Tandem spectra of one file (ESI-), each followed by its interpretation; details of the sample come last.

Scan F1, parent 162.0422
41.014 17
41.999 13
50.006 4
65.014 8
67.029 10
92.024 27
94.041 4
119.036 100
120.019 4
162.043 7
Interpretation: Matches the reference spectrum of Pterin. Formula C6H5N5O, ion [M-H]-, structure c12nccnc1[nH]c(=N)nc2O. Compound class: Organoheterocyclic compounds > Pteridines and derivatives. Eluted at 182 s.
Assigned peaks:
  162.043 C6H4N5O- precursor
  119.036 C5H3N4- (HNCO lost)
  94.041 C4H4N3- (C2N2O lost)
  92.024 C4H2N3- (C2H2N2O lost)
  67.029 C3H3N2- (C3HN3O lost)
  65.014 C3HN2- (C3H3N3O lost)

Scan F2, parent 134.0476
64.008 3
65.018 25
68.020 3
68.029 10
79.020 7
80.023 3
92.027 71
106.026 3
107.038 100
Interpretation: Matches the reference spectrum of Adenine. Formula C5H5N5, ion [M-H]-, structure Nc1ncnc2[nH]cnc12. (Imidazopyrimidines). Eluted at 156 s.
Assigned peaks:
  92.027 C4H2N3- (CH2N2 lost)

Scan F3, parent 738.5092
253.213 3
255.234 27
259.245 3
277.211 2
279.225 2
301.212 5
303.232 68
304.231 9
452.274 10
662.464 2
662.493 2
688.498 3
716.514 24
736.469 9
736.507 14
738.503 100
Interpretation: Level 3: PE 16:0_20:4 | C41H74NO8P | [M-H]-. Eluted at 145 s.
Assigned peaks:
  738.503 C41H73NO8P- precursor
  688.498 C37H71NO8P- (C4H2 lost)
  452.274 C21H43NO7P-
  303.232 C20H31O2-
  259.245 C19H31-
  255.234 C16H31O2-

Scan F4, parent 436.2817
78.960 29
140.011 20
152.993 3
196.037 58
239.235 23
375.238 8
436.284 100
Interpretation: The ion is C21H43NO6P-. Likely class: Glycerophospholipids. (p = 1.00). Eluted at 186 s.
Assigned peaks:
  436.284 C21H43NO6P- precursor
  239.235 C16H31O-
  196.037 C5H11NO5P-
  140.011 C2H7NO4P-
  78.960 O3P-

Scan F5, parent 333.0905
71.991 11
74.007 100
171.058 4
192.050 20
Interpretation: [M-H]- of Penicillin G (C16H18N2O4S); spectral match. CC1(C)SC2C(N=C(O)Cc3ccccc3)C(=O)N2C1C(=O)O. (Organic acids and derivatives > Carboxylic acids and derivatives). Eluted at 131 s.
Assigned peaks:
  192.050 C10H10NOS-
  171.058 C7H11N2OS-
  74.007 C2H4NS-
  71.991 C2H2NS-

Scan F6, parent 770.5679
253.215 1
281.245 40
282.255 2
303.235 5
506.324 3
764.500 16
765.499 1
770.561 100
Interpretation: Ion C43H81NO8P-, likely [M-H]- of C43H82NO8P; structure open. Likely class: Glycerophospholipids. (p = 0.94). Eluted at 141 s.
Assigned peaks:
  770.561 C43H81NO8P- precursor
  506.324 C25H49NO7P-
  303.235 C20H31O2-
  281.245 C18H33O2-

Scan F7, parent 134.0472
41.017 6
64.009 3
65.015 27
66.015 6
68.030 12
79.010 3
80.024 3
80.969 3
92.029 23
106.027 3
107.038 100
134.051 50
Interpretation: [M-H]-, C5H5N5, [nH]1cnc2c(N)ncnc12, Adenine [level 2]. Belongs to Organoheterocyclic compounds / Imidazopyrimidines. Eluted at 94 s.
Assigned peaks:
  65.015 C3HN2- (C2H3N3 lost)

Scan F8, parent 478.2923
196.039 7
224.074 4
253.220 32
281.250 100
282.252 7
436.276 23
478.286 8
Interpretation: [M-H]- of LPE 18:1, C23H46NO7P (rule-based lipid annotation). Eluted at 186 s.
Assigned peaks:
  281.250 C18H33O2-
  253.220 C16H29O2-

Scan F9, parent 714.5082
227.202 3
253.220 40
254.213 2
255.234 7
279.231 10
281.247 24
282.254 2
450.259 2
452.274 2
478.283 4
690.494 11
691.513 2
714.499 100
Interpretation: The ion is C39H73NO8P-. Likely class: Glycerophospholipids. (p = 1.00). Eluted at 148 s.
Assigned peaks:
  714.499 C39H73NO8P- precursor
  450.259 C21H41NO7P-
  281.247 C18H33O2-
  279.231 C18H31O2-
  255.234 C16H31O2-
  254.213 C15H28NO2-
  253.220 C16H29O2-
  227.202 C14H27O2-

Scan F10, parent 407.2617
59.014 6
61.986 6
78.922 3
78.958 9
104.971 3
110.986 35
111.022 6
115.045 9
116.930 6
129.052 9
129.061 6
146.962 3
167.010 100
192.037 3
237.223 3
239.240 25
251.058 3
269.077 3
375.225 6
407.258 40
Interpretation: Ion C20H40O6P-, likely [M-H]- of C20H41O6P; structure open. (p = 0.91). Eluted at 84 s.
Assigned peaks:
  407.258 C20H40O6P- precursor
  239.240 C16H31O-
  167.010 C4H8O5P-
  111.022 C2H8O3P-
  110.986 CH4O4P-
  78.958 O3P-
  59.014 C2H3O2-
Candidates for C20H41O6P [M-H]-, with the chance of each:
  CCCCCCCCCCCCCCC=COCC(O)COP(=O)(O)OC (in silico), p=0.17
  none of these, p=0.83

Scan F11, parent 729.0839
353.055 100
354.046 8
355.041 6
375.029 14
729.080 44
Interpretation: No annotation. Eluted at 50 s.

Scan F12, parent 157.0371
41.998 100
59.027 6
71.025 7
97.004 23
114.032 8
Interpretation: [M-H]-, C4H6N4O3, C(N)(=O)NC1NC(=O)NC1=O, Allantoin [level 2]. Belongs to Organoheterocyclic compounds / Azoles. Eluted at 177 s.
Assigned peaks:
  114.032 C3H4N3O2- (HNCO lost)
  97.004 C3HN2O2- (CH4N2O lost)
  71.025 C2H3N2O- (C2H2N2O2 lost)
  41.998 CNO- cyanate

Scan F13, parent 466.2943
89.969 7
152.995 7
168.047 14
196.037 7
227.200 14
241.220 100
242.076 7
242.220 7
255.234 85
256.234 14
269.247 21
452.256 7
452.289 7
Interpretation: Level 3: LPE 17:0 | C22H46NO7P | [M-H]-. The spectrum gives chain length, not branching or attachment site. Eluted at 188 s.
Assigned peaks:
  269.247 C17H33O2-
  255.234 C16H31O2-
  241.220 C15H29O2-
  227.200 C14H27O2-
  196.037 C5H11NO5P-
  168.047 C11H6NO-
  152.995 C3H6O5P-

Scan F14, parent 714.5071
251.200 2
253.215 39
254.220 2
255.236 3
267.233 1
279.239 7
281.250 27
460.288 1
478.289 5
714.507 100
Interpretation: The ion is C39H73NO8P-. Likely class: Glycerophospholipids. (p = 1.00). Eluted at 35 s.
Assigned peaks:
  714.507 C39H73NO8P- precursor
  478.289 C23H45NO7P-
  281.250 C18H33O2-
  253.215 C16H29O2-
  251.200 C16H27O2-

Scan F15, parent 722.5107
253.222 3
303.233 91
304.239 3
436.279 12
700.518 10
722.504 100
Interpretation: Ion C41H73NO7P-, likely [M-H]- of C41H74NO7P; structure open. Likely class: Glycerophospholipids. (p = 0.98). Eluted at 141 s.
Assigned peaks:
  722.504 C41H73NO7P- precursor
  436.279 C21H43NO6P-
  303.233 C20H31O2-

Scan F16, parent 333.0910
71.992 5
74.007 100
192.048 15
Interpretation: C16H18N2O4S, seen as [M-H]-. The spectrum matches Penicillin G, CC1(C)SC2C(N=C(O)Cc3ccccc3)C(=O)N2C1C(=O)O (MSI level 2). Compound class: Organic acids and derivatives > Carboxylic acids and derivatives. Eluted at 153 s.
Assigned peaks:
  192.048 C10H10NOS-
  74.007 C2H4NS-
  71.992 C2H2NS-

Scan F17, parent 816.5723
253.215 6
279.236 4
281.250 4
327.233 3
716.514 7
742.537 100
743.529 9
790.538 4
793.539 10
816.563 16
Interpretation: The ion is C44H83NO10P-. Likely class: Glycerophospholipids. (p = 0.98). Eluted at 34 s.
Assigned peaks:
  743.529 C41H76O9P- (C3H7NO lost)
  742.537 C41H77NO8P- (C3H6O2 lost)
  281.250 C18H33O2-
  253.215 C16H29O2-

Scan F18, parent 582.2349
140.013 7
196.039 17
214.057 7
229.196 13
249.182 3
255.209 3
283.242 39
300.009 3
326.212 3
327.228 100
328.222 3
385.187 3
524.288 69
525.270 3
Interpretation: No annotation. Eluted at 190 s.

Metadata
Source: Homo sapiens
Mass spectrometer: ABI Sciex 6600 TripleTOF
Study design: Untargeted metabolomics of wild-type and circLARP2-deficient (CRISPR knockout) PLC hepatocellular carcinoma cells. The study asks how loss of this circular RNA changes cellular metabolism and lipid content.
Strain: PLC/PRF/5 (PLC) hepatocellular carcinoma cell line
Genotype: circLARP2 knockout
Material: Cultured cells
This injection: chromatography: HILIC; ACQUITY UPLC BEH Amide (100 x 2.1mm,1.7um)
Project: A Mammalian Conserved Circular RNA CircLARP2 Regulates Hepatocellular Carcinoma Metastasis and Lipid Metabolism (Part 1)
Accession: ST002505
